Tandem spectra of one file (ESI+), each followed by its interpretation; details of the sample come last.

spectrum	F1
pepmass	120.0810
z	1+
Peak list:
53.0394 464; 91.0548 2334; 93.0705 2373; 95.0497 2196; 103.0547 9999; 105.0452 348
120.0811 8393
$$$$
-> Ion formula C8H10N+; adduct and structure open. Possibly formed in the source. Estimated probability 1.00. Retention 9.7 min. Collision energy 55.
Peaks:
- m/z 120.0811 C8H10N+ (precursor)
- m/z 103.0547 C8H7+
- m/z 93.0705 C7H9+
- m/z 91.0548 C7H7+
- m/z 53.0394 C4H5+

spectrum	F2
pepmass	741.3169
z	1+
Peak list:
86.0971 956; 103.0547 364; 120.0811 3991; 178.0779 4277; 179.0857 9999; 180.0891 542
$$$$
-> Formula only (level 4): C32H43F3N8O9, [M+H]+. Retention 9.7 min. Collision energy 55.
Peaks:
- m/z 178.0779 C9H9FN3+
- m/z 120.0811 C8H10N+
- m/z 86.0971 C5H12N+

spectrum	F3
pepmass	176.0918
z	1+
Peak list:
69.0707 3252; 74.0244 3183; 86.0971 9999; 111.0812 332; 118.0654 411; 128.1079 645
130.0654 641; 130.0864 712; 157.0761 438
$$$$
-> Ion C7H14NO4+, likely [M+H]+ of C7H13NO4; structure open. Likely class: Carboxylic acids and derivatives. Estimated probability 0.98. Retention 9.7 min. Collision energy 55.
Peaks:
- m/z 130.0864 C6H12NO2+
- m/z 86.0971 C5H12N+
- m/z 74.0244 C2H4NO2+
- m/z 69.0707 C5H9+
Structure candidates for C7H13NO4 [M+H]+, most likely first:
- 0.15 2-(carboxyamino)-4-methylpentanoic acid, CC(C)CC(NC(=O)O)C(=O)O (in silico)
- 0.03 5,5-dihydroxy-4-(2-methylpropyl)-1,3-oxazolidin-2-one, CC(C)CC1NC(=O)OC1(O)O
- 0.82 none of these

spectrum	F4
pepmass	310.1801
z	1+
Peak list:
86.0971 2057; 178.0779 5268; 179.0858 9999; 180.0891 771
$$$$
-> Ion formula C20H24NO2+; adduct and structure open. Estimated probability 1.00. Retention 9.7 min. Collision energy 55.
Peaks:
- m/z 179.0858 C14H11+
- m/z 178.0779 C14H10+•
- m/z 86.0971 C5H12N+

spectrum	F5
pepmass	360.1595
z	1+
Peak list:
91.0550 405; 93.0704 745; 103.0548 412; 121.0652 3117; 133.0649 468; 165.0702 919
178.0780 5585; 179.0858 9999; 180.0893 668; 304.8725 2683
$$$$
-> Ion formula C23H22NO3+; adduct and structure open. Likely class: Fluorenes. Estimated probability 0.96. Retention 9.7 min. Collision energy 55.
Peaks:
- m/z 179.0858 C14H11+
- m/z 178.0780 C14H10+•
- m/z 165.0702 C13H9+
- m/z 133.0649 C9H9O+
- m/z 121.0652 C8H9O+
- m/z 103.0548 C8H7+
- m/z 93.0704 C7H9+
- m/z 91.0550 C7H7+

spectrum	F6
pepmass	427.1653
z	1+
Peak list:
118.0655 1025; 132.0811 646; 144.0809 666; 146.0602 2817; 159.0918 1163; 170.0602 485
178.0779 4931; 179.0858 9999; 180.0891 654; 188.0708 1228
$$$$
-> O=C(NC(Cc1c[nH]c2ccccc12)C(=O)O)OCC1c2ccccc2-c2ccccc21; C26H22N2O4, [M+H]+. No standard was run. Likely class: Fluorenes. Estimated probability 0.90. Retention 9.7 min. Collision energy 55.
Peaks:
- m/z 188.0708 C11H10NO2+ (piece *C(Cc1c[nH]c2ccccc12)C(=O)O)
- m/z 179.0858 C14H11+ (piece *CC1c2ccccc2-c2ccccc21)
- m/z 178.0779 C14H10+•
- m/z 170.0602 C11H8NO+
- m/z 159.0918 C10H11N2+ tryptophan immonium
- m/z 146.0602 C9H8NO+
- m/z 144.0809 C10H10N+
- m/z 132.0811 C9H10N+ (piece *Cc1c[nH]c2ccccc12)
- m/z 118.0655 C8H8N+ (piece *c1c[nH]c2ccccc12)
Structure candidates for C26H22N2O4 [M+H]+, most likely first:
- 0.90 O=C(NC(Cc1c[nH]c2ccccc12)C(=O)O)OCC1c2ccccc2-c2ccccc21
- 0.10 none of these

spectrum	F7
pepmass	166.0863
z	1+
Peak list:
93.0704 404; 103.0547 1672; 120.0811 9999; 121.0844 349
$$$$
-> [M+H]+, C9H11NO2, NC(Cc1ccccc1)C(=O)O, Phenylalanine [level 2]. Compound class: Carboxylic acids and derivatives. Retention 9.8 min. Collision energy 55.
Peaks:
- m/z 120.0811 C8H10N+
- m/z 103.0547 C8H7+
- m/z 93.0704 C7H9+

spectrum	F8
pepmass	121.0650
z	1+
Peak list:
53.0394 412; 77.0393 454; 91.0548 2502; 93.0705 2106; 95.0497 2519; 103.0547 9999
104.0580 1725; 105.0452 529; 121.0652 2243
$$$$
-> Ion formula C8H9O+; adduct and structure open. Possibly formed in the source. Estimated probability 1.00. Retention 9.8 min. Collision energy 55.
Peaks:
- m/z 121.0652 C8H9O+ (precursor)
- m/z 103.0547 C8H7+
- m/z 95.0497 C6H7O+
- m/z 93.0705 C7H9+
- m/z 91.0548 C7H7+
- m/z 77.0393 C6H5+
- m/z 53.0394 C4H5+

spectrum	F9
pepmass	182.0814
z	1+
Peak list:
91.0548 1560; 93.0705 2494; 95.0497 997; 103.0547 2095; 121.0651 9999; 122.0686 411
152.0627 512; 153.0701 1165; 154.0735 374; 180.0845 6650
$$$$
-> Ion formula C9H12NO3+; adduct and structure open. Estimated probability 1.00. Retention 9.8 min. Collision energy 55.
Peaks:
- m/z 121.0651 C8H9O+
- m/z 103.0547 C8H7+
- m/z 95.0497 C6H7O+
- m/z 93.0705 C7H9+
- m/z 91.0548 C7H7+

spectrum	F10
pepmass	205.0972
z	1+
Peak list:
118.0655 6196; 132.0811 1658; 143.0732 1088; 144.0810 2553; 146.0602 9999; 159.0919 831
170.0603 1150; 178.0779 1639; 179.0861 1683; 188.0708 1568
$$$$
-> Level 2: Tryptophan | C11H12N2O2 | [M+H]+ | NC(Cc1c[nH]c2ccccc12)C(=O)O. Compound class: Organoheterocyclic compounds / Indoles and derivatives. Retention 9.8 min. Collision energy 55.
Peaks:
- m/z 188.0708 C11H10NO2+
- m/z 170.0603 C11H8NO+
- m/z 159.0919 C10H11N2+ tryptophan immonium
- m/z 146.0602 C9H8NO+
- m/z 144.0810 C10H10N+
- m/z 143.0732 C10H9N+•
- m/z 132.0811 C9H10N+ (piece *Cc1c[nH]c2ccccc12)
- m/z 118.0655 C8H8N+ (piece *c1c[nH]c2ccccc12)

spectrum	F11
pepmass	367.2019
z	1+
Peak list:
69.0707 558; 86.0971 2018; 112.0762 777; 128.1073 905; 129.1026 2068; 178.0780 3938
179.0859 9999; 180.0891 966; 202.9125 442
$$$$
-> Ion C22H27N2O3+, likely [M+H]+ of C22H26N2O3; structure open. Likely class: Fluorenes. Estimated probability 0.99. Retention 9.8 min. Collision energy 55.
Peaks:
- m/z 179.0859 C14H11+
- m/z 178.0780 C14H10+•
- m/z 129.1026 C6H13N2O+
- m/z 128.1073 C7H14NO+
- m/z 112.0762 C6H10NO+
- m/z 86.0971 C5H12N+
- m/z 69.0707 C5H9+
Structure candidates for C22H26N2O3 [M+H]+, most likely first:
- 0.22 CC(=O)NCCCCCNC(=O)OCC1c2ccccc2-c2ccccc21 (in silico)
- 0.78 none of these

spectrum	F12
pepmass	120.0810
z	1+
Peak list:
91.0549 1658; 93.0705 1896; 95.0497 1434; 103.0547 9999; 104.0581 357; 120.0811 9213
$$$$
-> Ion formula C8H10N+; adduct and structure open. Possibly formed in the source. Estimated probability 1.00. Retention 9.8 min. Collision energy 55.
Peaks:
- m/z 120.0811 C8H10N+ (precursor)
- m/z 103.0547 C8H7+
- m/z 93.0705 C7H9+
- m/z 91.0549 C7H7+

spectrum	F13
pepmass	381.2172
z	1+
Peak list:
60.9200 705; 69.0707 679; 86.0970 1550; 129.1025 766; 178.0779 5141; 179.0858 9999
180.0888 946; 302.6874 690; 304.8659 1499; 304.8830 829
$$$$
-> Ion C23H29N2O3+, likely [M+H]+ of C23H28N2O3; structure open. Likely class: Fluorenes. Estimated probability 0.91. Retention 9.8 min. Collision energy 55.
Peaks:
- m/z 179.0858 C14H11+
- m/z 178.0779 C14H10+•
- m/z 129.1025 C6H13N2O+
- m/z 86.0970 C5H12N+
- m/z 69.0707 C5H9+
Structure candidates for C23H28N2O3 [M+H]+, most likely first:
- 0.21 CCC(=O)NCCCCCNC(=O)OCC1c2ccccc2-c2ccccc21 (in silico)
- 0.79 none of these

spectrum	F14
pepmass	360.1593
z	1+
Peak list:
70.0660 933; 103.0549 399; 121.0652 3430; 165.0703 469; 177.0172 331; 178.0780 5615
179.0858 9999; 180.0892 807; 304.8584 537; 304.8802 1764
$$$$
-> Ion formula C23H22NO3+; adduct and structure open. Likely class: Fluorenes. Estimated probability 0.96. Retention 9.9 min. Collision energy 55.
Peaks:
- m/z 179.0858 C14H11+
- m/z 178.0780 C14H10+•
- m/z 165.0703 C13H9+
- m/z 121.0652 C8H9O+
- m/z 70.0660 C4H8N+

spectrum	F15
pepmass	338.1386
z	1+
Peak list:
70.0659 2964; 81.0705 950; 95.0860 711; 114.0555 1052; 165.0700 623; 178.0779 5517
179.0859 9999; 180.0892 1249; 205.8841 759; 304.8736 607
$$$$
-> Ion formula C20H20NO4+; adduct and structure open. Likely class: Fluorenes. Estimated probability 1.00. Retention 9.9 min. Collision energy 55.
Peaks:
- m/z 179.0859 C14H11+
- m/z 178.0779 C14H10+•
- m/z 165.0700 C13H9+
- m/z 114.0555 C5H8NO2+
- m/z 95.0860 C7H11+
- m/z 81.0705 C6H9+
- m/z 70.0659 C4H8N+

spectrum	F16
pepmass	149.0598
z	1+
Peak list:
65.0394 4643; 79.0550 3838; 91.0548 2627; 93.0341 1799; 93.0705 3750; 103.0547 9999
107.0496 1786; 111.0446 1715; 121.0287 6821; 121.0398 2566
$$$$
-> Ion formula C9H9O2+; adduct and structure open. Estimated probability 1.00. Retention 9.9 min. Collision energy 55.
Peaks:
- m/z 121.0287 C7H5O2+
- m/z 111.0446 C6H7O2+
- m/z 107.0496 C7H7O+
- m/z 103.0547 C8H7+
- m/z 93.0705 C7H9+
- m/z 93.0341 C6H5O+
- m/z 91.0548 C7H7+
- m/z 79.0550 C6H7+
- m/z 65.0394 C5H5+

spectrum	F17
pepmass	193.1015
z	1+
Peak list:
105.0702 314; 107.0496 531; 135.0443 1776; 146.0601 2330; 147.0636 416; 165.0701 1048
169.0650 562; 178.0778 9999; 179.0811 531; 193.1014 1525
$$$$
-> Ion formula C15H13+; adduct and structure open. Estimated probability 0.96. Retention 9.9 min. Collision energy 55.
Peaks:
- m/z 193.1014 C15H13+ (precursor)
- m/z 178.0778 C14H10+•
- m/z 165.0701 C13H9+
Structure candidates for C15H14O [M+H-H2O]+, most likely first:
- 0.09 10-methyl-9,10-dihydroanthracen-9-ol, CC1c2ccccc2C(O)c2ccccc21
- 0.07 p-Methoxystilbene, COc1ccc(C=Cc2ccccc2)cc1
- 0.84 none of these

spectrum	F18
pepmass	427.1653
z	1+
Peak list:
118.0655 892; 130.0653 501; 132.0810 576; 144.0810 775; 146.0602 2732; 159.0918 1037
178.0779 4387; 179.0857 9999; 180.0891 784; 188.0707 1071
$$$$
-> O=C(NC(Cc1c[nH]c2ccccc12)C(=O)O)OCC1c2ccccc2-c2ccccc21; C26H22N2O4, [M+H]+. No standard was run. Likely class: Fluorenes. Estimated probability 0.90. Retention 9.9 min. Collision energy 55.
Peaks:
- m/z 188.0707 C11H10NO2+ (piece *C(Cc1c[nH]c2ccccc12)C(=O)O)
- m/z 179.0857 C14H11+ (piece *CC1c2ccccc2-c2ccccc21)
- m/z 178.0779 C14H10+•
- m/z 159.0918 C10H11N2+ tryptophan immonium
- m/z 146.0602 C9H8NO+
- m/z 144.0810 C10H10N+
- m/z 132.0810 C9H10N+ (piece *Cc1c[nH]c2ccccc12)
- m/z 130.0653 C9H8N+ indolylmethyl (quinolinium)
- m/z 118.0655 C8H8N+ (piece *c1c[nH]c2ccccc12)
Structure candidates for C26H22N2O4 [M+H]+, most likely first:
- 0.90 O=C(NC(Cc1c[nH]c2ccccc12)C(=O)O)OCC1c2ccccc2-c2ccccc21
- 0.10 none of these

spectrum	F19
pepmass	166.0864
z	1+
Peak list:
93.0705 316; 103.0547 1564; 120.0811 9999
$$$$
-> C9H11NO2, seen as [M+H]+. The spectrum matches Phenylalanine, NC(Cc1ccccc1)C(=O)O (MSI level 2). (Organic acids and derivatives / Carboxylic acids and derivatives). Retention 9.9 min. Collision energy 55.
Peaks:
- m/z 120.0811 C8H10N+
- m/z 103.0547 C8H7+
- m/z 93.0705 C7H9+

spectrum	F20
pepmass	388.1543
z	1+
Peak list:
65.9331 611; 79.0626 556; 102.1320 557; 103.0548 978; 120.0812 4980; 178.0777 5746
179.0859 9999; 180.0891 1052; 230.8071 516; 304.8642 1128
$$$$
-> Ion C24H22NO4+, likely [M+H]+ of C24H21NO4; structure open. Estimated probability 0.98. Retention 9.9 min. Collision energy 55.
Peaks:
- m/z 179.0859 C14H11+
- m/z 178.0777 C14H10+•
- m/z 120.0812 C8H10N+
- m/z 103.0548 C8H7+
Structure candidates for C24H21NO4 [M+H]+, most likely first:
- 0.50 Fmoc-phenylalanine, O=C(NC(Cc1ccccc1)C(=O)O)OCC1c2ccccc2-c2ccccc21
- 0.05 CN(C(=O)OCC1c2ccccc2-c2ccccc21)C(C(=O)O)c1ccccc1
- 0.05 O=C(NCC(C(=O)O)c1ccccc1)OCC1c2ccccc2-c2ccccc21
- 0.40 none of these

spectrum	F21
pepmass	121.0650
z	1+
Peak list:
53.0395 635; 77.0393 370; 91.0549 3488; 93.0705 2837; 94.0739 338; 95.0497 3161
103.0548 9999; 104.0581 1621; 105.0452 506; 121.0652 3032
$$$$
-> Ion formula C8H9O+; adduct and structure open. Possibly formed in the source. Estimated probability 1.00. Retention 10.0 min. Collision energy 55.
Peaks:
- m/z 121.0652 C8H9O+ (precursor)
- m/z 103.0548 C8H7+
- m/z 95.0497 C6H7O+
- m/z 93.0705 C7H9+
- m/z 91.0549 C7H7+
- m/z 53.0395 C4H5+

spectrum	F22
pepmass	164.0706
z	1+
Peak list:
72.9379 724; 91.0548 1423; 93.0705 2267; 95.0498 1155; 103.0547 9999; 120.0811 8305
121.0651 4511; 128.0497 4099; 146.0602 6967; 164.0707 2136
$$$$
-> Ion formula C9H10NO2+; adduct and structure open. Estimated probability 1.00. Retention 10.0 min. Collision energy 55.
Peaks:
- m/z 164.0707 C9H10NO2+ (precursor)
- m/z 146.0602 C9H8NO+
- m/z 128.0497 C9H6N+
- m/z 121.0651 C8H9O+
- m/z 120.0811 C8H10N+
- m/z 103.0547 C8H7+
- m/z 95.0498 C6H7O+
- m/z 93.0705 C7H9+
- m/z 91.0548 C7H7+
Structure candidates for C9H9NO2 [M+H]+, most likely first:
- 0.49 4-phenyl-1,3-oxazolidin-2-one, O=C1NC(c2ccccc2)CO1
- 0.04 2-isocyanato-2-phenylethanol, O=C=NC(CO)c1ccccc1
- 0.03 5-phenyl-1,3-oxazolidin-2-one, O=C1NCC(c2ccccc2)O1
- 0.44 none of these

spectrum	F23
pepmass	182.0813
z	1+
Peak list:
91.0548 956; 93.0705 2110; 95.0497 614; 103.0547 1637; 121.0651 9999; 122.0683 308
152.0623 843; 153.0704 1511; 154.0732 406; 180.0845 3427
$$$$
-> Ion formula C9H12NO3+; adduct and structure open. Estimated probability 0.94. Retention 10.0 min. Collision energy 55.
Peaks:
- m/z 121.0651 C8H9O+
- m/z 103.0547 C8H7+
- m/z 95.0497 C6H7O+
- m/z 93.0705 C7H9+
- m/z 91.0548 C7H7+

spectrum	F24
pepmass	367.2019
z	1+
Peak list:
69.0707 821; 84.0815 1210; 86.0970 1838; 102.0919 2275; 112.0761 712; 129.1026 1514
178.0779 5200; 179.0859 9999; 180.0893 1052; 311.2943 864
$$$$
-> Ion C22H27N2O3+, likely [M+H]+ of C22H26N2O3; structure open. Likely class: Fluorenes. Estimated probability 0.95. Retention 10.0 min. Collision energy 55.
Peaks:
- m/z 179.0859 C14H11+
- m/z 178.0779 C14H10+•
- m/z 129.1026 C6H13N2O+
- m/z 112.0761 C6H10NO+
- m/z 102.0919 C5H12NO+
- m/z 86.0970 C5H12N+
- m/z 84.0815 C5H10N+
- m/z 69.0707 C5H9+
Structure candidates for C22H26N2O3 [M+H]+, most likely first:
- 0.22 CC(=O)NCCCCCNC(=O)OCC1c2ccccc2-c2ccccc21 (in silico)
- 0.78 none of these

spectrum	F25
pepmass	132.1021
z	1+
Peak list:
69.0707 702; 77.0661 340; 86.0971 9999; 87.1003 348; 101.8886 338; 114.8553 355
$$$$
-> Ion C6H14NO2+, likely [M+H]+ of C6H13NO2; structure open. Likely class: Carboxylic acids and derivatives. Estimated probability 0.94. Retention 10.0 min. Collision energy 55.
Peaks:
- m/z 86.0971 C5H12N+
- m/z 69.0707 C5H9+
Structure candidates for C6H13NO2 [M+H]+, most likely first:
- 0.37 Leucine, CC(C)CC(N)C(=O)O
- 0.05 Isoleucine, CCC(C)C(N)C(=O)O
- 0.58 none of these

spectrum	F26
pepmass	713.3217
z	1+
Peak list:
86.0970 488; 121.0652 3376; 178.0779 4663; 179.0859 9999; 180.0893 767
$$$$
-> C34H43F2N8O7+ fits the precursor and fragments; [M+H]+ of C34H42F2N8O7. Structure not assigned. Retention 10.0 min. Collision energy 55.
Peaks:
- m/z 178.0779 C9H9FN3+
- m/z 121.0652 C8H9O+
- m/z 86.0970 C5H12N+

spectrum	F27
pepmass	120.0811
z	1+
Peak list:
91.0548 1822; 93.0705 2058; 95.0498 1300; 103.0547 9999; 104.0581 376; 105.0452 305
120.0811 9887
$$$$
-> Ion formula C8H10N+; adduct and structure open. Possibly formed in the source. Estimated probability 1.00. Retention 10.0 min. Collision energy 55.
Peaks:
- m/z 120.0811 C8H10N+ (precursor)
- m/z 103.0547 C8H7+
- m/z 93.0705 C7H9+
- m/z 91.0548 C7H7+

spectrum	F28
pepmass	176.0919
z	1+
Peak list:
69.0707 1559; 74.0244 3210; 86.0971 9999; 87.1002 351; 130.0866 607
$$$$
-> Ion C7H14NO4+, likely [M+H]+ of C7H13NO4; structure open. Likely class: Carboxylic acids and derivatives. Estimated probability 0.99. Retention 10.0 min. Collision energy 55.
Peaks:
- m/z 130.0866 C6H12NO2+
- m/z 86.0971 C5H12N+
- m/z 74.0244 C2H4NO2+
- m/z 69.0707 C5H9+
Structure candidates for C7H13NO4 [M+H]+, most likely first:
- 0.15 2-(carboxyamino)-4-methylpentanoic acid, CC(C)CC(NC(=O)O)C(=O)O (in silico)
- 0.03 5,5-dihydroxy-4-(2-methylpropyl)-1,3-oxazolidin-2-one, CC(C)CC1NC(=O)OC1(O)O
- 0.82 none of these

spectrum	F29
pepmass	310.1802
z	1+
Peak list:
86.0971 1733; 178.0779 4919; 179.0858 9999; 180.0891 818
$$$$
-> Ion formula C20H24NO2+; adduct and structure open. Estimated probability 1.00. Retention 10.0 min. Collision energy 55.
Peaks:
- m/z 179.0858 C14H11+
- m/z 178.0779 C14H10+•
- m/z 86.0971 C5H12N+

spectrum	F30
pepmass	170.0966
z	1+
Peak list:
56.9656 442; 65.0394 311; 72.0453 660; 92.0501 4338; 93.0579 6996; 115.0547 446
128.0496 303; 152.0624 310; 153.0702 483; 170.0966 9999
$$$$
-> Ion formula C12H12N+; adduct and structure open. Likely class: Benzene and substituted derivatives. Estimated probability 1.00. Retention 10.0 min. Collision energy 55.
Peaks:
- m/z 170.0966 C12H12N+ (precursor)
- m/z 153.0702 C12H9+
- m/z 128.0496 C9H6N+
- m/z 115.0547 C9H7+
- m/z 93.0579 C6H7N+•
- m/z 92.0501 C6H6N+
- m/z 65.0394 C5H5+

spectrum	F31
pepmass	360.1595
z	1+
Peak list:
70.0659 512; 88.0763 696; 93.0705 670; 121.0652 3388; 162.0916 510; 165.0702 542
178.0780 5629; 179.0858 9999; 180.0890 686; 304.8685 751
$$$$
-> Ion formula C23H22NO3+; adduct and structure open. Likely class: Fluorenes. Estimated probability 0.96. Retention 10.0 min. Collision energy 55.
Peaks:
- m/z 179.0858 C14H11+
- m/z 178.0780 C14H10+•
- m/z 165.0702 C13H9+
- m/z 162.0916 C10H12NO+
- m/z 121.0652 C8H9O+
- m/z 93.0705 C7H9+
- m/z 88.0763 C4H10NO+
- m/z 70.0659 C4H8N+

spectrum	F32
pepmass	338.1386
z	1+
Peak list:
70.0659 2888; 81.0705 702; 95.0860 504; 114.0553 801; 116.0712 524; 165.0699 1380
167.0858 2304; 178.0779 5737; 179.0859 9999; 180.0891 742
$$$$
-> Ion formula C20H20NO4+; adduct and structure open. Likely class: Fluorenes. Estimated probability 1.00. Retention 10.0 min. Collision energy 55.
Peaks:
- m/z 179.0859 C14H11+
- m/z 178.0779 C14H10+•
- m/z 167.0858 C13H11+
- m/z 165.0699 C13H9+
- m/z 116.0712 C5H10NO2+
- m/z 114.0553 C5H8NO2+
- m/z 95.0860 C7H11+
- m/z 81.0705 C6H9+
- m/z 70.0659 C4H8N+

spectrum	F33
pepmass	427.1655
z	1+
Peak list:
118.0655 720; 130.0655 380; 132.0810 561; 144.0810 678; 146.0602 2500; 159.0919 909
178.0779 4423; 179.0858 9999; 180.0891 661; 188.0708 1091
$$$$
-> O=C(NC(Cc1c[nH]c2ccccc12)C(=O)O)OCC1c2ccccc2-c2ccccc21; C26H22N2O4, [M+H]+. No standard was run. Likely class: Fluorenes. Estimated probability 0.90. Retention 10.1 min. Collision energy 55.
Peaks:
- m/z 188.0708 C11H10NO2+ (piece *C(Cc1c[nH]c2ccccc12)C(=O)O)
- m/z 179.0858 C14H11+ (piece *CC1c2ccccc2-c2ccccc21)
- m/z 178.0779 C14H10+•
- m/z 159.0919 C10H11N2+ tryptophan immonium
- m/z 146.0602 C9H8NO+
- m/z 144.0810 C10H10N+
- m/z 132.0810 C9H10N+ (piece *Cc1c[nH]c2ccccc12)
- m/z 118.0655 C8H8N+ (piece *c1c[nH]c2ccccc12)
Structure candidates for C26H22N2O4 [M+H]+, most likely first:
- 0.90 O=C(NC(Cc1c[nH]c2ccccc12)C(=O)O)OCC1c2ccccc2-c2ccccc21
- 0.10 none of these

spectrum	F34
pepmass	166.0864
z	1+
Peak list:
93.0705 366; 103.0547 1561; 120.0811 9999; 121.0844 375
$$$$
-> Putatively Phenylalanine (C9H11NO2, [M+H]+): NC(Cc1ccccc1)C(=O)O. Compound class: Carboxylic acids and derivatives. Retention 10.1 min. Collision energy 55.
Peaks:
- m/z 120.0811 C8H10N+
- m/z 103.0547 C8H7+
- m/z 93.0705 C7H9+

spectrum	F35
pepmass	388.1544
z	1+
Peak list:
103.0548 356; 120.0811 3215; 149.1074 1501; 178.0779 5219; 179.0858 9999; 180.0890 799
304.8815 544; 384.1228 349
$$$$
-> Ion C24H22NO4+, likely [M+H]+ of C24H21NO4; structure open. Estimated probability 0.99. Retention 10.1 min. Collision energy 55.
Peaks:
- m/z 179.0858 C14H11+
- m/z 178.0779 C14H10+•
- m/z 120.0811 C8H10N+
Structure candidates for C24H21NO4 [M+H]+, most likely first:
- 0.50 Fmoc-phenylalanine, O=C(NC(Cc1ccccc1)C(=O)O)OCC1c2ccccc2-c2ccccc21
- 0.05 CN(C(=O)OCC1c2ccccc2-c2ccccc21)C(C(=O)O)c1ccccc1
- 0.05 O=C(NCC(C(=O)O)c1ccccc1)OCC1c2ccccc2-c2ccccc21
- 0.40 none of these

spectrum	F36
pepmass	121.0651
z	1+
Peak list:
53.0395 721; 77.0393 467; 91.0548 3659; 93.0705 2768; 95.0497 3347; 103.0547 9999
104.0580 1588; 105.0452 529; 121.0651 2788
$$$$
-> Ion formula C8H9O+; adduct and structure open. Possibly formed in the source. Estimated probability 1.00. Retention 10.1 min. Collision energy 55.
Peaks:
- m/z 121.0651 C8H9O+ (precursor)
- m/z 103.0547 C8H7+
- m/z 95.0497 C6H7O+
- m/z 93.0705 C7H9+
- m/z 91.0548 C7H7+
- m/z 77.0393 C6H5+
- m/z 53.0395 C4H5+

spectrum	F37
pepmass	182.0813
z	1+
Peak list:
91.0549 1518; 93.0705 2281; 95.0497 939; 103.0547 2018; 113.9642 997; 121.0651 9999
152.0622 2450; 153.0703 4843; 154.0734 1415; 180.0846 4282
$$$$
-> Ion formula C9H12NO3+; adduct and structure open. Estimated probability 1.00. Retention 10.1 min. Collision energy 55.
Peaks:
- m/z 121.0651 C8H9O+
- m/z 103.0547 C8H7+
- m/z 95.0497 C6H7O+
- m/z 93.0705 C7H9+
- m/z 91.0549 C7H7+

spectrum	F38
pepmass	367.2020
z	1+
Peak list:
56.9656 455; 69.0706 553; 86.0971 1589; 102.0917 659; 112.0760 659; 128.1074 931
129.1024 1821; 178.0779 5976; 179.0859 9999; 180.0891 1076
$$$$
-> Ion C22H27N2O3+, likely [M+H]+ of C22H26N2O3; structure open. Likely class: Fluorenes. Estimated probability 0.98. Retention 10.1 min. Collision energy 55.
Peaks:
- m/z 179.0859 C14H11+
- m/z 178.0779 C14H10+•
- m/z 129.1024 C6H13N2O+
- m/z 128.1074 C7H14NO+
- m/z 112.0760 C6H10NO+
- m/z 102.0917 C5H12NO+
- m/z 86.0971 C5H12N+
- m/z 69.0706 C5H9+
Structure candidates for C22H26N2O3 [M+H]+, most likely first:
- 0.22 CC(=O)NCCCCCNC(=O)OCC1c2ccccc2-c2ccccc21 (in silico)
- 0.78 none of these

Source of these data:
Sample origin: Bacteroides fragilis
Mass spectrometer: Thermo Q-Exactive HF
Sample: time: 24 h; method: Fmoc-derivatization-LC-HRMS; material: microbial cells; treatment: 13C-labelled inulin tracer; strain: ATCC 25285; sample source: Bacteroides fragilis cells
Study: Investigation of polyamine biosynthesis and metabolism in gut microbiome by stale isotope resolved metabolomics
